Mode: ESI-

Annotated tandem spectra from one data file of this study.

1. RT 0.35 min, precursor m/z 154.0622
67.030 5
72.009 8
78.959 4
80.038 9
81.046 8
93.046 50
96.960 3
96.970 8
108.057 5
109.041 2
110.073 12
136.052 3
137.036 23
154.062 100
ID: [M-H]- of histidine (C6H9N3O2); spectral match. n1c[nH]c(CC(N)C(=O)O)c1. Class: Organic acids and derivatives / Carboxylic acids and derivatives.
Peak formulas, by exact mass: 67.030 C3H3N2- (loss of C3H5NO2) | 72.009 C2H2NO2- (loss of C4H6N2) | 80.038 C4H4N2-• | 81.046 C4H5N2- from *Cc1cnc[nH]1 | 93.046 C5H5N2- (loss of CH3NO2) | 108.057 C5H6N3- (loss of CH2O2) | 109.041 C5H5N2O- (loss of CH3NO) | 110.073 C5H8N3- (loss of CO2) | 136.052 C6H6N3O- (loss of H2O) | 137.036 C6H5N2O2- (loss of NH3) | 154.062 precursor

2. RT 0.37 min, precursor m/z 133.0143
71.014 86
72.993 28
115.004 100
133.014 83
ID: Ion formula C4H5O5-; adduct and structure open. Likely class: Hydroxy acids and derivatives. (p = 1.00).
Peak formulas, by exact mass: 71.014 C3H3O2- (loss of CH2O3) | 72.993 C2HO3- (loss of C2H4O2) | 115.004 C4H3O4- (loss of H2O) | 133.014 precursor

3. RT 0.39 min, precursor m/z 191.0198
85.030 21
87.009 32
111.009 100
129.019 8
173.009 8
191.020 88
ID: Neutral formula C6H8O7 ([M-H]-); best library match Citric acid, SMILES O=C(O)CC(O)(CC(=O)O)C(=O)O.
Peak formulas, by exact mass: 85.030 C4H5O2- | 87.009 C3H3O3- | 111.009 C5H3O3- (loss of CH4O4) | 129.019 C5H5O4- (loss of CH2O3) | 173.009 C6H5O6- (loss of H2O) | 191.020 precursor

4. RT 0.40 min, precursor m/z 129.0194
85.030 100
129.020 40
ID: Ion formula C5H5O4-; adduct and structure open. This ion alone may not settle the call. (p = 0.93).
Peak formulas, by exact mass: 85.030 C4H5O2- (loss of CO2) | 129.020 precursor

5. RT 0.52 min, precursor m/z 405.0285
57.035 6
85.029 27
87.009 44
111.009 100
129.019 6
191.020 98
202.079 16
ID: The ion is best explained as C18H13O9S-.
Peak formulas, by exact mass: 57.035 C3H5O- | 85.029 C4H5O2- | 87.009 C3H3O3- | 111.009 C5H3O3- | 129.019 C5H5O4- | 191.020 C6H7O7-

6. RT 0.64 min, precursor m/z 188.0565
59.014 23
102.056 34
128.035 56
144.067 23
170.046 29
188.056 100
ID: [M-H]-, C7H11NO5, CC(=O)NC(CCC(=O)O)C(=O)O, N-acetyl-dl-glutamic acid [level 2].
Peak formulas, by exact mass: 59.014 C2H3O2- acetate or sugar cross-ring ion | 102.056 C4H8NO2- (loss of C3H2O3) | 128.035 C5H6NO3- from *CC(NC(C)=O)C(=O)O | 144.067 C6H10NO3- (loss of CO2) | 170.046 C7H8NO4- (loss of H2O) | 188.056 precursor

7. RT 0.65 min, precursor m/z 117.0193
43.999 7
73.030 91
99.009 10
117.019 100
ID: Likely formula C4H6O4 ([M-H]-, ion C4H5O4-). (p = 0.99).
Peak formulas, by exact mass: 73.030 C3H5O2- (loss of CO2) | 99.009 C4H3O3- (loss of H2O) | 117.019 precursor
Ranked candidates for C4H6O4 [M-H]-: Succinic acid, O=C(O)CCC(=O)O (22%) | CC(O)C(=O)C(=O)O (4%) | other (74%)

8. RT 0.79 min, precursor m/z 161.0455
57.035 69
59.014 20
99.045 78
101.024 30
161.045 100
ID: Ion formula C6H9O5-; adduct and structure open. Likely class: Fatty Acyls. (p = 1.00).
Peak formulas, by exact mass: 57.035 C3H5O- | 59.014 C2H3O2- | 99.045 C5H7O2- (loss of CH2O3) | 101.024 C4H5O3- (loss of C2H4O2) | 161.045 precursor

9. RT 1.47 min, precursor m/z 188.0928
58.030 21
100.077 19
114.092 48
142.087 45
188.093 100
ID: Ion formula C8H14NO4-; adduct and structure open. (p = 1.00).
Peak formulas, by exact mass: 58.030 C2H4NO- | 100.077 C5H10NO- (loss of C3H4O3) | 114.092 C6H12NO- (loss of C2H2O3) | 142.087 C7H12NO2- (loss of CH2O2) | 188.093 precursor

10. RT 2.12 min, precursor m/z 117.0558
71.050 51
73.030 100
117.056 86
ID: Ion formula C5H9O3-; adduct and structure open. (p = 1.00).
Peak formulas, by exact mass: 71.050 C4H7O- (loss of CH2O2) | 73.030 C3H5O2- (loss of C2H4O) | 117.056 precursor

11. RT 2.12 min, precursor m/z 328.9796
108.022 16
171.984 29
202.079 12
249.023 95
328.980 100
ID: Likely formula C12H10O7S2 ([M-H]-, ion C12H9O7S2-). (p = 1.00).
Peak formulas, by exact mass: 108.022 C6H4O2-• | 171.984 C6H4O4S-• | 249.023 C12H9O4S- (loss of SO3) | 328.980 precursor
Ranked candidates for C12H10O7S2 [M-H]-: 4-(4-sulfophenoxy)benzenesulfonic acid, O=S(=O)(O)c1ccc(Oc2ccc(S(=O)(=O)O)cc2)cc1 (46%) | other (54%)

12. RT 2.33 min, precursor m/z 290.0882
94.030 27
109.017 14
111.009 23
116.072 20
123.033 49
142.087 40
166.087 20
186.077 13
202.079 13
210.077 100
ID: Likely formula C11H17NO8 ([M-H]-, ion C11H16NO8-). Likely class: Carboxylic acids and derivatives. (p = 0.99).
Peak formulas, by exact mass: 94.030 C5H4NO- | 109.017 C5H3NO2-• | 111.009 C5H3O3- | 116.072 C5H10NO2- | 123.033 C6H5NO2-• | 142.087 C7H12NO2- | 166.087 C9H12NO2- | 186.077 C8H12NO4- | 210.077 C10H12NO4- (loss of CH4O4)
Ranked candidates for C11H17NO8 [M-H]-: CC(C)C(NC(=O)C(O)(CC(=O)O)CC(=O)O)C(=O)O (in silico) (11%) | CC(C)C(NC(=O)CC(O)(CC(=O)O)C(=O)O)C(=O)O (in silico) (9%) | other (80%)

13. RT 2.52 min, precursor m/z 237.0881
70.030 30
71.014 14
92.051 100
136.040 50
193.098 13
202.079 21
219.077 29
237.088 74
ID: Likely formula C11H14N2O4 ([M-H]-, ion C11H13N2O4-). Likely class: Carboxylic acids and derivatives. (p = 0.98).
Peak formulas, by exact mass: 70.030 C3H4NO- | 71.014 C3H3O2- | 92.051 C6H6N- | 136.040 C7H6NO2- | 193.098 C10H13N2O2- (loss of CO2) | 219.077 C11H11N2O3- (loss of H2O) | 237.088 precursor

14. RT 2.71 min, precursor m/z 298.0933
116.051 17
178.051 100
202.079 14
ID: Ion formula C13H16NO7-; adduct and structure open. (p = 0.93).
Peak formulas, by exact mass: 116.051 C8H6N- | 178.051 C9H8NO3-
Ranked candidates for C13H17NO7 [M-H]-: N-(4-carboxyphenyl)hexopyranosylamine, O=C(O)c1ccc(NC2OC(CO)C(O)C(O)C2O)cc1 (8%) | O=C(O)c1ccccc1NC1OC(CO)C(O)C(O)C1O (4%) | other (88%)

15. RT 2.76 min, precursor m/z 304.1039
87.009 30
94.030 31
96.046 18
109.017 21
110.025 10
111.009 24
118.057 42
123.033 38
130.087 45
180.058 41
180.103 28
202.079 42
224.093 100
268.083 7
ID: Likely formula C12H19NO8 ([M-H]-, ion C12H18NO8-). Likely class: Carboxylic acids and derivatives. (p = 0.97).
Peak formulas, by exact mass: 87.009 C3H3O3- | 94.030 C5H4NO- | 96.046 C5H6NO- | 109.017 C5H3NO2-• | 110.025 C5H4NO2- | 111.009 C5H3O3- | 123.033 C6H5NO2-• | 130.087 C6H12NO2- | 180.103 C10H14NO2- | 224.093 C11H14NO4- (loss of CH4O4) | 268.083 C12H14NO6- (loss of 2 H2O)
Ranked candidates for C12H19NO8 [M-H]-: CC(C)CC(NC(=O)C(O)(CC(=O)O)CC(=O)O)C(=O)O (in silico) (7%) | CCC(C)C(NC(=O)C(O)(CC(=O)O)CC(=O)O)C(=O)O (in silico) (5%) | CCC(C)C(NC(=O)CC(O)(CC(=O)O)C(=O)O)C(=O)O (in silico) (4%) | other (84%)

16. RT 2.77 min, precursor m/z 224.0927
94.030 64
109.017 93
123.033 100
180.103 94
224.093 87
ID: Ion formula C11H14NO4-; adduct and structure open. (p = 1.00).
Peak formulas, by exact mass: 94.030 C5H4NO- | 109.017 C5H3NO2-• | 123.033 C6H5NO2-• | 180.103 C10H14NO2- (loss of CO2) | 224.093 precursor

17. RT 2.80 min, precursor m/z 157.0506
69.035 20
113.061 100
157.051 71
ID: Likely formula C7H10O4 ([M-H]-, ion C7H9O4-). (p = 0.99).
Peak formulas, by exact mass: 69.035 C4H5O- (loss of C3H4O3) | 113.061 C6H9O2- (loss of CO2) | 157.051 precursor
Ranked candidates for C7H10O4 [M-H]-: 4,5-dimethyl-2-oxooxolane-3-carboxylic acid, CC1OC(=O)C(C(=O)O)C1C (10%) | 2,3-dimethyl-5-oxooxolane-3-carboxylic acid, CC1OC(=O)CC1(C)C(=O)O (5%) | 2,4-dimethyl-5-oxotetrahydrofuran-3-carboxylic acid, CC1OC(=O)C(C)C1C(=O)O (5%) | 3,5-dimethyl-2-oxooxolane-3-carboxylic acid, CC1CC(C)(C(=O)O)C(=O)O1 (3%) | other (77%)

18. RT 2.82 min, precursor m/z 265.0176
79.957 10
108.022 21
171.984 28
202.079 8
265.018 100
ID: Likely formula C12H10O5S ([M-H]-, ion C12H9O5S-). Likely class: Benzene and substituted derivatives. (p = 1.00).
Peak formulas, by exact mass: 108.022 C6H4O2-• | 171.984 C6H4O4S-• | 265.018 precursor
Ranked candidates for C12H10O5S [M-H]-: 4-(4-hydroxyphenoxy)benzenesulfonic acid, O=S(=O)(O)c1ccc(Oc2ccc(O)cc2)cc1 (48%) | 4-(2-hydroxyphenoxy)benzenesulfonic acid, O=S(=O)(O)c1ccc(Oc2ccccc2O)cc1 (4%) | other (48%)

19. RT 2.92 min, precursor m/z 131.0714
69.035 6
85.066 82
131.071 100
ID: Ion formula C6H11O3-; adduct and structure open. Likely class: Fatty Acyls. (p = 1.00).
Peak formulas, by exact mass: 69.035 C4H5O- (loss of C2H6O2) | 85.066 C5H9O- (loss of CH2O2) | 131.071 precursor

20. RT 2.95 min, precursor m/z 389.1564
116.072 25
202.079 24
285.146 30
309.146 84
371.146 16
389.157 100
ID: Tentative composition C16H25N2O9-. Likely class: Carboxylic acids and derivatives. (p = 0.56).
Peak formulas, by exact mass: 116.072 C5H10NO2- | 285.146 C13H21N2O5- | 309.146 C15H21N2O5- (loss of CH4O4) | 371.146 C16H23N2O8- (loss of H2O) | 389.157 precursor

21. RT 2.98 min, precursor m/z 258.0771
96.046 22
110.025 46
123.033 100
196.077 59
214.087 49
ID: Ion formula C14H12NO4-; adduct and structure open. Likely class: Carboxylic acids and derivatives. Possibly formed in the source. (p = 1.00).
Peak formulas, by exact mass: 96.046 C5H6NO- | 110.025 C5H4NO2- | 123.033 C6H5NO2-• | 196.077 C13H10NO- (loss of CH2O3) | 214.087 C13H12NO2- (loss of CO2)

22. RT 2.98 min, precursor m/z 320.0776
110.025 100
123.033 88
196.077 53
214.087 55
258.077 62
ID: Ion formula C15H14NO7-; adduct and structure open. (p = 0.97).
Peak formulas, by exact mass: 110.025 C5H4NO2- | 123.033 C6H5NO2-• | 196.077 C13H10NO- | 214.087 C13H12NO2- | 258.077 C14H12NO4- (loss of CH2O3)

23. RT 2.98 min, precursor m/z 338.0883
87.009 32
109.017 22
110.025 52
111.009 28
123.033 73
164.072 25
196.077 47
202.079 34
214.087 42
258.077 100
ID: Likely formula C15H17NO8 ([M-H]-, ion C15H16NO8-). Likely class: Carboxylic acids and derivatives. (p = 0.99).
Peak formulas, by exact mass: 87.009 C3H3O3- | 109.017 C5H3NO2-• | 110.025 C5H4NO2- | 111.009 C5H3O3- | 123.033 C6H5NO2-• | 164.072 C9H10NO2- | 196.077 C13H10NO- | 214.087 C13H12NO2- | 258.077 C14H12NO4- (loss of CH4O4)
Ranked candidates for C15H17NO8 [M-H]-: O=C(O)CC(O)(CC(=O)NC(Cc1ccccc1)C(=O)O)C(=O)O (30%) | O=C(O)CC(O)(CC(=O)O)C(=O)NC(Cc1ccccc1)C(=O)O (30%) | other (40%)

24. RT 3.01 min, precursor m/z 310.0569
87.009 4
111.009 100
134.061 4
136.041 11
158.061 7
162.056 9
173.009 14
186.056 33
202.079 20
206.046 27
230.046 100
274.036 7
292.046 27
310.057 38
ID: Likely formula C13H13NO8 ([M-H]-, ion C13H12NO8-). (p = 1.00).
Peak formulas, by exact mass: 87.009 C3H3O3- | 111.009 C5H3O3- | 134.061 C8H8NO- | 136.041 C7H6NO2- | 158.061 C10H8NO- | 162.056 C9H8NO2- | 173.009 C6H5O6- | 186.056 C11H8NO2- | 206.046 C10H8NO4- | 230.046 C12H8NO4- (loss of CH4O4) | 274.036 C13H8NO6- (loss of 2 H2O) | 292.046 C13H10NO7- (loss of H2O) | 310.057 precursor
Ranked candidates for C13H13NO8 [M-H]-: O=C(O)CC(O)(CC(=O)Nc1ccccc1C(=O)O)C(=O)O (in silico) (20%) | other (80%)

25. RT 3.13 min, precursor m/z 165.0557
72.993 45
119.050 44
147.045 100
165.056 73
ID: Ion formula C9H9O3-; adduct and structure open. (p = 1.00).
Peak formulas, by exact mass: 72.993 C2HO3- (loss of C7H8) | 119.050 C8H7O- (loss of CH2O2) | 147.045 C9H7O2- (loss of H2O) | 165.056 precursor

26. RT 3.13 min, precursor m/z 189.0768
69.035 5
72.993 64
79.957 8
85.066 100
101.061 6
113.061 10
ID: Ion formula C8H13O5-; adduct and structure open. Likely class: Hydroxy acids and derivatives. (p = 1.00).
Peak formulas, by exact mass: 69.035 C4H5O- | 72.993 C2HO3- | 85.066 C5H9O- | 101.061 C5H9O2- (loss of C3H4O3) | 113.061 C6H9O2- (loss of C2H4O3)

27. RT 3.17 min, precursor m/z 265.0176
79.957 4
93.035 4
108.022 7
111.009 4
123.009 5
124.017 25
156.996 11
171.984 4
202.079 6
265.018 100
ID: Likely formula C12H10O5S ([M-H]-, ion C12H9O5S-). (p = 1.00).
Peak formulas, by exact mass: 93.035 C6H5O- | 108.022 C6H4O2-• | 111.009 C5H3O3- | 124.017 C6H4O3-• | 156.996 C6H5O3S- | 171.984 C6H4O4S-• | 265.018 precursor
Ranked candidates for C12H10O5S [M-H]-: 4-(4-hydroxyphenyl)sulfonylbenzene-1,2-diol, O=S(=O)(c1ccc(O)cc1)c1ccc(O)c(O)c1 (in silico) (14%) | O=S(=O)(c1cccc(O)c1)c1ccc(O)c(O)c1 (in silico) (5%) | other (81%)

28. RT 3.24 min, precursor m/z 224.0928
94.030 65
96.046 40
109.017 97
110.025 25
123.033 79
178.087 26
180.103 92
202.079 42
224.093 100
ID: Ion formula C11H14NO4-; adduct and structure open. (p = 1.00).
Peak formulas, by exact mass: 94.030 C5H4NO- | 96.046 C5H6NO- | 109.017 C5H3NO2-• | 110.025 C5H4NO2- | 123.033 C6H5NO2-• | 178.087 C10H12NO2- (loss of CH2O2) | 180.103 C10H14NO2- (loss of CO2) | 224.093 precursor

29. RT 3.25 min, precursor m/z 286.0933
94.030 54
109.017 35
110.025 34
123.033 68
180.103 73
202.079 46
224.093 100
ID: Likely formula C12H17NO7 ([M-H]-, ion C12H16NO7-). Likely class: Carboxylic acids and derivatives. (p = 0.96).
Peak formulas, by exact mass: 94.030 C5H4NO- | 109.017 C5H3NO2-• | 110.025 C5H4NO2- | 123.033 C6H5NO2-• | 180.103 C10H14NO2- | 224.093 C11H14NO4- (loss of CH2O3)
Ranked candidates for C12H17NO7 [M-H]-: O=C(O)CCCCCN1C(=O)CC(O)(CC(=O)O)C1=O (6%) | CCC(C)C(NC(=O)C(=CC(=O)O)CC(=O)O)C(=O)O (in silico) (4%) | other (90%)

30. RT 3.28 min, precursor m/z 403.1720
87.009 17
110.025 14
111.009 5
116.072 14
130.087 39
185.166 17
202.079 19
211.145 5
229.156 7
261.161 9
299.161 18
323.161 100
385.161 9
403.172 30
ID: Likely formula C17H28N2O9 ([M-H]-, ion C17H27N2O9-). (p = 0.95).
Peak formulas, by exact mass: 87.009 C3H3O3- | 110.025 C5H4NO2- | 111.009 C5H3O3- | 116.072 C5H10NO2- | 130.087 C6H12NO2- | 185.166 C10H21N2O- | 211.145 C11H19N2O2- | 229.156 C11H21N2O3- | 261.161 C15H21N2O2- | 299.161 C14H23N2O5- | 323.161 C16H23N2O5- (loss of CH4O4) | 385.161 C17H25N2O8- (loss of H2O) | 403.172 precursor

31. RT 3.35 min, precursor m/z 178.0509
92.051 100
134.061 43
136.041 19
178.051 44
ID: Likely formula C9H9NO3 ([M-H]-, ion C9H8NO3-). (p = 1.00).
Peak formulas, by exact mass: 92.051 C6H6N- (loss of C3H2O3) | 134.061 C8H8NO- (loss of CO2) | 136.041 C7H6NO2- (loss of C2H2O) | 178.051 precursor
Ranked candidates for C9H9NO3 [M-H]-: N-Acetylanthranilic acid, CC(=O)Nc1ccccc1C(=O)O (46%) | 4-Acetamidobenzoic acid, CC(=O)Nc1ccc(C(=O)O)cc1 (19%) | other (35%)

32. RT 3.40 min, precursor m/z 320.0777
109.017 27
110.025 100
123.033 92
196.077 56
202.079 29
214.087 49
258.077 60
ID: Ion formula C15H14NO7-; adduct and structure open. (p = 0.97).
Peak formulas, by exact mass: 109.017 C5H3NO2-• | 110.025 C5H4NO2- | 123.033 C6H5NO2-• | 196.077 C13H10NO- | 214.087 C13H12NO2- | 258.077 C14H12NO4- (loss of CH2O3)

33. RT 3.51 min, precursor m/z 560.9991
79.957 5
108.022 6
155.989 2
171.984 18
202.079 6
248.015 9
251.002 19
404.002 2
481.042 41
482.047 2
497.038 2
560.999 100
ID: Likely formula C24H18O10S3 ([M-H]-, ion C24H17O10S3-). Likely class: Benzene and substituted derivatives. (p = 0.98).
Peak formulas, by exact mass: 108.022 C6H4O2-• | 171.984 C6H4O4S-• | 248.015 C12H8O4S-• | 251.002 C11H7O5S- | 481.042 C24H17O7S2- (loss of SO3) | 497.038 C24H17O8S2- (loss of O2S) | 560.999 precursor
Ranked candidates for C24H18O10S3 [M-H]-: O=S(=O)(O)c1ccc(Oc2ccc(S(=O)(=O)c3ccc(Oc4ccc(S(=O)(=O)O)cc4)cc3)cc2)cc1 (in silico) (17%) | other (83%)
